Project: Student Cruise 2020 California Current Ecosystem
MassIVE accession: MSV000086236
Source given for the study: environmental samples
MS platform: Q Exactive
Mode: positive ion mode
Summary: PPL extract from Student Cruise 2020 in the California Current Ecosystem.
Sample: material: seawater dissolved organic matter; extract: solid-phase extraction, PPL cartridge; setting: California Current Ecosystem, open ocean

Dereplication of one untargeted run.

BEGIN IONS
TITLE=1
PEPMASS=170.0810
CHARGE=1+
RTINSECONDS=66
170.0812 17 C8H12NO3+ (precursor)
153.0547 3
152.1070 10
152.0706 14 C8H10NO2+ (loss of H2O)
138.0913 27
138.0550 4 C7H8NO2+ (loss of CH4O)
128.0707 100 C6H10NO2+ (loss of C2H2O)
126.0551 10 C6H8NO2+ (loss of C2H4O)
125.0597 3
124.1122 3
124.0760 6 C7H10NO+ (loss of CH2O2)
111.0444 69 C6H7O2+ (loss of C2H5NO)
110.0966 5
110.0604 36 C6H8NO+ (loss of C2H4O2)
100.0760 10 C5H10NO+ (loss of C3H2O2)
98.0605 12 C5H8NO+ (loss of C3H4O2)
96.0813 4
96.0449 4 C5H6NO+ (loss of C3H6O2)
86.0606 12 C4H8NO+ (loss of C4H4O2)
84.0813 3
84.0450 44 C4H6NO+ (loss of C4H6O2)
83.0497 58 C5H7O+ (loss of C3H5NO2)
82.0657 22 C5H8N+ (loss of C3H4O3)
END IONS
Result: The ion is C8H12NO3+. Possibly formed in the source.

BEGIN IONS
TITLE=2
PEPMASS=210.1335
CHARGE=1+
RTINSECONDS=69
196.0242 2
192.1374 2
192.1018 9
192.0646 8
182.0812 4
178.1080 2
178.0860 3
164.1431 2
164.1070 3
164.0705 4
161.0808 35 C7H13O4+ (loss of CH7NO)
161.0448 5
160.0968 4
150.0913 4
143.0703 30 C7H11O3+ (loss of CH9NO2)
143.0338 10
136.0758 3
133.0496 6 C5H9O4+ (loss of C3H11NO)
129.0547 19 C6H9O3+ (loss of C2H11NO2)
117.0547 3
115.0756 13 C6H11O2+ (loss of C2H9NO3)
115.0389 4 C5H7O3+ (loss of C3H13NO2)
113.0601 9 C6H9O2+ (loss of C2H11NO3)
111.0444 25 C6H7O2+ (loss of C2H13NO3)
111.0079 3
101.0601 20 C5H9O2+
101.0237 16 C4H5O3+
99.0445 44 C5H7O2+
97.0652 5 C6H9O+
89.0602 4 C4H9O2+
87.0446 85 C4H7O2+
85.0653 21 C5H9O+
85.0289 100 C4H5O2+
83.0497 37 C5H7O+
75.0448 8 C3H7O2+
END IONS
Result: Likely formula C8H16O5 ([M+NH4]+, ion C8H20NO5+). Class: Organooxygen compounds.

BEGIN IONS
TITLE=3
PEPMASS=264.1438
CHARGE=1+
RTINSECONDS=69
246.1517 8
246.1121 19
232.1177 100 C10H18NO5+ (loss of CH4O)
232.0830 8
214.1072 34 C10H16NO4+ (loss of CH6O2)
214.0739 10
196.0968 21 C10H14NO3+ (loss of CH8O3)
196.0609 11
190.0715 13 C7H12NO5+ (loss of C4H10O)
182.0816 7 C9H12NO3+ (loss of C2H10O3)
172.0607 7
169.0501 6 C8H9O4+ (loss of C3H13NO2)
155.0340 7
154.0498 13
152.0708 7 C8H10NO2+
146.0811 24 C6H12NO3+
144.0655 91 C6H10NO3+
140.0708 7 C7H10NO2+
139.0394 10 C7H7O3+
138.0550 13 C7H8NO2+
130.0863 9 C6H12NO2+
129.0547 47 C6H9O3+
128.0707 54 C6H10NO2+
127.0390 12 C6H7O3+
126.0551 83 C6H8NO2+
111.0443 94 C6H7O2+
110.0603 22 C6H8NO+
104.0710 76 C4H10NO2+
98.0605 9 C5H8NO+
95.0497 7 C6H7O+
88.0765 7 C4H10NO+
87.0445 9 C4H7O2+
86.0606 30 C4H8NO+
85.0289 42 C4H5O2+
84.0450 46 C4H6NO+
83.0497 57 C5H7O+
END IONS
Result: Likely formula C11H21NO6 ([M+H]+, ion C11H22NO6+).

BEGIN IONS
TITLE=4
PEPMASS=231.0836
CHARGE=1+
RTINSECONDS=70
231.0841 100 C8H16NaO6+ (precursor)
217.0713 5
213.1243 5
195.0780 15
171.0656 5 C8H11O4+ (loss of H5NaO2)
167.0821 8
167.0331 4
153.0917 4
153.0667 7
153.0546 5 C8H9O3+ (loss of H7NaO3)
140.0708 4
139.0761 4 C8H11O2+ (loss of H5NaO4)
139.0393 11 C7H7O3+ (loss of CH9NaO3)
137.0598 4 C8H9O2+ (loss of H7NaO4)
136.0391 6
135.0444 4 C8H7O2+ (loss of H9NaO4)
130.0867 10
128.0712 7
125.0705 4
125.0601 5 C7H9O2+
121.0653 4 C8H9O+
112.0764 4
111.0445 17 C6H7O2+
109.0653 8 C7H9O+
107.0863 5
99.0445 4 C5H7O2+
97.0290 8 C5H5O2+
95.0498 7 C6H7O+
93.0705 7 C7H9+
93.0342 4 C6H5O+
86.0608 7
85.0292 5 C4H5O2+
84.0450 5
81.0705 6 C6H9+
81.0341 5 C5H5O+
79.0550 4 C6H7+
END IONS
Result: The ion is C8H16NaO6+.

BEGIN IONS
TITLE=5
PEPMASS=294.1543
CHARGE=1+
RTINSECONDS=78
276.1610 8
262.1283 100 C11H20NO6+ (loss of CH4O)
244.1179 37 C11H18NO5+ (loss of CH6O2)
226.1077 12 C11H16NO4+ (loss of CH8O3)
221.1180 10
212.0917 22 C10H14NO4+ (loss of C2H10O3)
196.0604 14 C9H10NO4+ (loss of C3H14O3)
194.0811 14 C10H12NO3+
184.0969 12 C9H14NO3+
182.0811 8 C9H12NO3+
180.0657 7 C9H10NO3+
170.0811 7
169.0495 11
168.1020 12 C9H14NO2+
166.0867 8 C9H12NO2+
160.0967 12 C7H14NO3+
152.0707 11 C8H10NO2+
144.0656 21 C6H10NO3+
142.0865 7 C7H12NO2+
139.0392 15 C7H7O3+
134.0600 30 C8H8NO+
128.0710 9 C6H10NO2+
126.0555 13 C6H8NO2+
125.0600 8 C7H9O2+
124.0760 13 C7H10NO+
112.0762 7 C6H10NO+
111.0443 12 C6H7O2+
110.0606 7 C6H8NO+
99.0446 9 C5H7O2+
98.0605 9 C5H8NO+
97.0291 7 C5H5O2+
96.0449 7 C5H6NO+
85.0290 7 C4H5O2+
84.0449 8 C4H6NO+
83.0497 7 C5H7O+
82.0658 7 C5H8N+
END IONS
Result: Likely formula C12H23NO7 ([M+H]+, ion C12H24NO7+). Class: Organooxygen compounds.

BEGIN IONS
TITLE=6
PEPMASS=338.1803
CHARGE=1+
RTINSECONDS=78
321.1407 4
321.1071 8
320.1183 8
320.0759 6
306.1543 39
288.1440 6
288.1078 6
204.1236 4 C9H18NO4+
160.0968 100 C7H14NO3+
146.0812 5 C6H12NO3+
144.1019 6 C7H14NO2+
142.0862 11 C7H12NO2+
130.0864 28 C6H12NO2+
128.0711 3
126.0550 4
124.0761 3
121.0287 6 C7H5O2+
118.0864 29 C5H12NO2+
116.0711 6 C5H10NO2+
114.0916 5 C6H12NO+
112.0760 7 C6H10NO+
111.0442 5 C6H7O2+
110.0604 5 C6H8NO+
102.0553 11 C4H8NO2+
101.0600 5 C5H9O2+
100.0763 5 C5H10NO+
98.0604 19 C5H8NO+
97.0287 4
95.0497 4
88.0761 8 C4H10NO+
87.0446 6 C4H7O2+
86.0607 6 C4H8NO+
84.0815 3
84.0450 7 C4H6NO+
83.0498 4
82.0658 4 C5H8N+
END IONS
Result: Likely formula C14H27NO8 ([M+H]+, ion C14H28NO8+). Class: Organooxygen compounds.

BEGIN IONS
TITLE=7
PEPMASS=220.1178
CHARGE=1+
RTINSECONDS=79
188.1272 3
188.0917 25 C8H14NO4+ (loss of CH4O)
170.0811 89 C8H12NO3+ (loss of CH6O2)
156.0653 3
152.0706 7 C8H10NO2+ (loss of CH8O3)
146.0811 14 C6H12NO3+ (loss of C3H6O2)
129.0551 2
128.0707 100 C6H10NO2+ (loss of C3H8O3)
126.0551 16 C6H8NO2+ (loss of C3H10O3)
116.0707 3
114.0551 3
112.0760 3
111.0443 36 C6H7O2+
110.0603 20 C6H8NO+
102.0553 2
100.0760 8 C5H10NO+
99.0444 2
98.0604 4
97.0289 3
86.0605 4
84.0449 13 C4H6NO+
83.0497 12 C5H7O+
82.0657 8 C5H8N+
END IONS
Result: Likely formula C9H17NO5 ([M+H]+, ion C9H18NO5+).

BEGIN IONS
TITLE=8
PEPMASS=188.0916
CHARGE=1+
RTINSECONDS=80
188.0920 12 C8H14NO4+ (precursor)
170.0811 30 C8H12NO3+ (loss of H2O)
156.0655 10 C7H10NO3+ (loss of CH4O)
152.0706 6 C8H10NO2+ (loss of 2 H2O)
146.0811 21 C6H12NO3+ (loss of C2H2O)
129.0547 4
128.0707 100 C6H10NO2+ (loss of C2H4O2)
126.0551 17 C6H8NO2+ (loss of C2H6O2)
124.0760 2
114.0552 13 C5H8NO2+ (loss of C3H6O2)
111.0443 41 C6H7O2+ (loss of C2H7NO2)
110.0604 15 C6H8NO+ (loss of C2H6O3)
100.0762 6 C5H10NO+ (loss of C3H4O3)
98.0604 5 C5H8NO+ (loss of C3H6O3)
97.0288 4
96.0448 5 C5H6NO+ (loss of C3H8O3)
86.0605 10 C4H8NO+
85.0288 3
84.0449 28 C4H6NO+
83.0497 16 C5H7O+
82.0657 8 C5H8N+
END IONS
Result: The ion is C8H14NO4+. Class: Organooxygen compounds. Possibly formed in the source.

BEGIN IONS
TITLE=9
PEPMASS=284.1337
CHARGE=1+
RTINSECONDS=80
235.0812 13 C9H15O7+ (loss of CH7NO)
217.0707 3
199.0600 11 C9H11O5+ (loss of CH11NO3)
185.0445 8 C8H9O5+ (loss of C2H13NO3)
169.0495 3
167.0339 4 C8H7O4+
157.0497 2
139.0390 6 C7H7O3+
127.0391 100 C6H7O3+
121.0287 2
115.0392 5 C5H7O3+
111.0442 2
103.0393 8 C4H7O3+
97.0288 6 C5H5O2+
95.0132 6 C5H3O2+
END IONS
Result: Likely formula C10H18O8 ([M+NH4]+, ion C10H22NO8+). Class: Organooxygen compounds.
Chance of each structure for C10H18O8 [M+NH4]+: COC(=O)C1(OC)CC(O)C(O)C(C(O)CO)O1 (in silico), p=0.16 | COC1(C(=O)O)CC(O)CC(C(O)C(O)CO)O1, p=0.04 | none of these, p=0.80

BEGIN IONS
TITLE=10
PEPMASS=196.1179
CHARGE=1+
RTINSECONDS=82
178.0858 3
178.0487 2
168.0652 2
147.0652 10 C6H11O4+ (loss of CH7NO)
136.0757 4
129.0547 10 C6H9O3+ (loss of CH9NO2)
101.0601 3
99.0445 3
97.0291 3
87.0446 100 C4H7O2+
85.0290 11 C4H5O2+
75.0448 5 C3H7O2+
END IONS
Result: Likely formula C7H14O5 ([M+NH4]+, ion C7H18NO5+). Class: Organooxygen compounds.
Chance of each structure for C7H14O5 [M+NH4]+: 2-(dimethoxymethyl)oxolane-3,4-diol, COC(OC)C1OCC(O)C1O, p=0.04 | 5-(hydroxymethyl)-2,4-dimethoxyoxolan-3-ol, COC1OC(CO)C(OC)C1O, p=0.03 | 2-(hydroxymethyl)-4,5-dimethoxyoxolan-3-ol, COC1OC(CO)C(O)C1OC, p=0.03 | none of these, p=0.90

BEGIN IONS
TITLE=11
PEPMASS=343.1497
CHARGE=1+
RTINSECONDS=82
343.1503 100 C15H23N2O7+ (precursor)
328.1273 7 C14H20N2O7+•
326.1252 3 C15H20NO7+ (loss of NH3)
326.0885 3
325.1395 2 C15H21N2O6+ (loss of H2O)
325.1018 2
311.1225 2
310.1147 5
308.1134 2 C15H18NO6+ (loss of H2O + NH3)
308.0765 2
297.1447 10 C14H21N2O5+ (loss of CH2O2)
297.1082 13 C13H17N2O6+ (loss of C2H6O)
284.1360 2
283.1294 7 C13H19N2O5+ (loss of C2H4O2)
282.1215 7 C13H18N2O5+•
280.1205 2
280.0858 2
279.0965 3
275.1040 2 C14H15N2O4+ (loss of CH8O3)
265.1183 2 C13H17N2O4+ (loss of C2H6O3)
255.0972 5
253.1186 4 C12H17N2O4+ (loss of C3H6O3)
252.0865 2 C12H14NO5+ (loss of C3H9NO2)
251.1023 2
237.0878 3 C11H13N2O4+
236.0932 2 C12H14NO4+
208.0968 2 C11H14NO3+
193.0985 2 C10H13N2O2+
163.0426 4
159.0810 2 C11H11O+
150.0554 2 C8H8NO2+
147.0803 2 C10H11O+
129.0544 2 C6H9O3+
87.0444 2 C4H7O2+
85.0292 2 C4H5O2+
81.0340 3 C5H5O+
END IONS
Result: Likely formula C15H22N2O7 ([M+H]+, ion C15H23N2O7+). Class: Carboxylic acids and derivatives.

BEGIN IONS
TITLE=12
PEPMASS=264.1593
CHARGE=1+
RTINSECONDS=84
264.1597 100 C15H22NO3+ (precursor)
246.1497 2 C15H20NO2+ (loss of H2O)
246.1117 5
232.1171 8
232.0798 3
229.0706 1
218.1165 2
214.1073 6
214.0718 2
200.0915 2
196.0974 2 C10H14NO3+ (loss of C5H8)
196.0605 5
182.0816 2 C9H12NO3+ (loss of C6H10)
172.0602 1
169.0494 3
168.0658 2 C8H10NO3+ (loss of C7H12)
154.0499 4 C7H8NO3+
152.0709 1
146.0811 3 C6H12NO3+
141.0547 1 C7H9O3+
138.0550 4 C7H8NO2+
137.0234 1
136.0395 2 C7H6NO2+
129.0548 1
128.0707 7 C6H10NO2+
127.0393 3 C6H7O3+
126.0551 35 C6H8NO2+
111.0444 6 C6H7O2+
110.0605 3 C6H8NO+
104.0711 2 C4H10NO2+
98.0605 1
90.0555 1
86.0606 2 C4H8NO+
85.0290 3 C4H5O2+
84.0450 18 C4H6NO+
83.0496 4 C5H7O+
END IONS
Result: The ion is C15H22NO3+.

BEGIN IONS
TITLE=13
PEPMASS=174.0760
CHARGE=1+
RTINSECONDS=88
174.0760 14 C7H12NO4+ (precursor)
156.0654 14 C7H10NO3+ (loss of H2O)
142.0499 33 C6H8NO3+ (loss of CH4O)
132.0656 100 C5H10NO3+ (loss of C2H2O)
128.0707 43 C6H10NO2+ (loss of CH2O2)
125.0237 2
118.0501 4 C4H8NO3+ (loss of C3H4O)
115.0392 5 C5H7O3+ (loss of C2H5NO)
114.0553 25 C5H8NO2+ (loss of C2H4O2)
100.0397 44 C4H6NO2+ (loss of C3H6O2)
98.0605 4
97.0288 4 C5H5O2+ (loss of C2H7NO2)
96.0448 13 C5H6NO+ (loss of C2H6O3)
88.0762 6 C4H10NO+ (loss of C3H2O3)
86.0606 9 C4H8NO+ (loss of C3H4O3)
85.0290 2
84.0450 2
83.0132 2
82.0293 3
END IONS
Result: The ion is C7H12NO4+.

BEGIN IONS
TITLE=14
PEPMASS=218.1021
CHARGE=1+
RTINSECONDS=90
201.0762 7 C9H13O5+ (loss of NH3)
200.0922 20 C9H14NO4+ (loss of H2O)
190.0503 8
186.0762 9 C8H12NO4+ (loss of CH4O)
182.0811 40 C9H12NO3+ (loss of 2 H2O)
168.1019 14
168.0654 17 C8H10NO3+ (loss of CH6O2)
159.0677 8
158.0813 56 C7H12NO3+ (loss of C2H4O2)
158.0605 27
155.0708 7 C8H11O3+ (loss of CH5NO2)
144.0658 12 C6H10NO3+ (loss of C3H6O2)
141.0546 17 C7H9O3+ (loss of C2H7NO2)
140.0706 37 C7H10NO2+ (loss of C2H6O3)
138.0550 48 C7H8NO2+ (loss of C2H8O3)
136.0757 7 C8H10NO+ (loss of CH6O4)
128.0708 10 C6H10NO2+ (loss of C3H6O3)
127.0756 6 C7H11O2+ (loss of C2H5NO3)
127.0393 7 C6H7O3+ (loss of C3H9NO2)
126.0551 100 C6H8NO2+ (loss of C3H8O3)
113.0602 7 C6H9O2+
112.0760 11 C6H10NO+
111.0444 21 C6H7O2+
110.0605 8 C6H8NO+
109.0287 11 C6H5O2+
108.0447 17 C6H6NO+
99.0446 12 C5H7O2+
98.0605 34 C5H8NO+
97.0653 9 C6H9O+
97.0289 7 C5H5O2+
96.0449 10 C5H6NO+
86.0605 7 C4H8NO+
85.0654 6 C5H9O+
84.0450 50 C4H6NO+
83.0497 13 C5H7O+
81.0342 6 C5H5O+
END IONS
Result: The ion is C9H16NO5+.

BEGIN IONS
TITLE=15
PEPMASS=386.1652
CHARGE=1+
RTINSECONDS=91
369.1213 5
368.0976 4
351.1082 10
351.0712 4
333.0963 6
323.1139 5
323.0767 3
305.1025 5
287.0916 3
259.0971 4
243.1022 2
191.0550 7 C7H11O6+
187.0757 3
173.0445 34 C7H9O5+
169.0500 3
159.0652 5 C7H11O4+
159.0292 6 C6H7O5+
155.0339 100 C7H7O4+
145.0496 5 C6H9O4+
141.0546 3
141.0186 3
131.0339 13 C5H7O4+
129.0547 6 C6H9O3+
127.0392 12 C6H7O3+
117.0549 5 C5H9O3+
113.0236 13 C5H5O3+
111.0445 14 C6H7O2+
103.0395 3
101.0602 3
99.0445 12 C5H7O2+
97.0287 5 C5H5O2+
95.0131 6 C5H3O2+
87.0446 9 C4H7O2+
85.0290 25 C4H5O2+
83.0497 11 C5H7O+
75.0447 5 C3H7O2+
END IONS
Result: Likely formula C14H24O11 ([M+NH4]+, ion C14H28NO11+). Class: Organooxygen compounds.

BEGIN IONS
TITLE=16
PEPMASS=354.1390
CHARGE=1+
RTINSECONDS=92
337.1363 6
337.1006 4
336.1046 5
322.1516 6
319.1549 2
309.1105 2
308.1138 3
305.0874 4
290.1026 2
287.0763 3
160.0968 5 C7H14NO3+
159.0292 6 C6H7O5+
147.0650 8 C6H11O4+
146.0813 2
129.0549 7 C6H9O3+
128.0706 2
111.0446 6 C6H7O2+
110.0602 3
102.0554 24
101.0602 3
99.0442 3
97.0287 3
87.0445 3
85.0290 19 C4H5O2+
83.0496 8 C5H7O+
75.0447 100 C3H7O2+
END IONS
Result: The ion is C13H24NO10+.

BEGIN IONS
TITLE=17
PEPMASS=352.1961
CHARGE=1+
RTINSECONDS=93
335.1229 14
334.1344 13
334.0949 9
320.1711 23 C14H26NO7+ (loss of CH4O)
320.1336 8
307.1304 9
306.1380 6
289.1171 8
192.1230 7 C8H18NO4+
174.1124 100 C8H16NO3+
160.0966 26 C7H14NO3+
156.1023 10 C8H14NO2+
142.0866 28 C7H12NO2+
132.1020 22 C6H14NO2+
126.0549 9 C6H8NO2+
124.0761 8 C7H10NO+
118.0865 37 C5H12NO2+
116.0711 23 C5H10NO2+
114.0916 7 C6H12NO+
112.0761 14 C6H10NO+
111.0446 9 C6H7O2+
110.0604 7 C6H8NO+
102.0553 7 C4H8NO2+
101.0602 10 C5H9O2+
100.0761 14 C5H10NO+
99.0446 6 C5H7O2+
98.0967 8 C6H12N+
98.0604 53 C5H8NO+
97.0652 6 C6H9O+
88.0761 23 C4H10NO+
87.0443 6 C4H7O2+
86.0605 9 C4H8NO+
85.0289 9 C4H5O2+
84.0814 7 C5H10N+
84.0450 11 C4H6NO+
83.0497 11 C5H7O+
END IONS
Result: Likely formula C15H29NO8 ([M+H]+, ion C15H30NO8+). Class: Organooxygen compounds.

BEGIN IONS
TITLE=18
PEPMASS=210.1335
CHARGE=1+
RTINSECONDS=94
192.1383 3
192.1014 10
192.0639 7
178.0853 4
164.1431 3
164.1065 3
164.0700 6
161.0806 12 C7H13O4+ (loss of CH7NO)
160.0967 3
150.0910 6
150.0545 3
143.0703 22 C7H11O3+ (loss of CH9NO2)
143.0339 3
136.0754 2
129.0548 16 C6H9O3+ (loss of C2H11NO2)
117.0545 3
115.0754 12 C6H11O2+ (loss of C2H9NO3)
115.0388 2
111.0443 18 C6H7O2+ (loss of C2H13NO3)
110.0601 3
101.0601 40 C5H9O2+
101.0234 2
99.0444 22 C5H7O2+
97.0286 3
89.0603 5 C4H9O2+
87.0445 69 C4H7O2+
85.0653 9 C5H9O+
85.0289 100 C4H5O2+
83.0497 23 C5H7O+
75.0446 6 C3H7O2+
END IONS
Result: Likely formula C8H16O5 ([M+NH4]+, ion C8H20NO5+). Class: Organooxygen compounds.
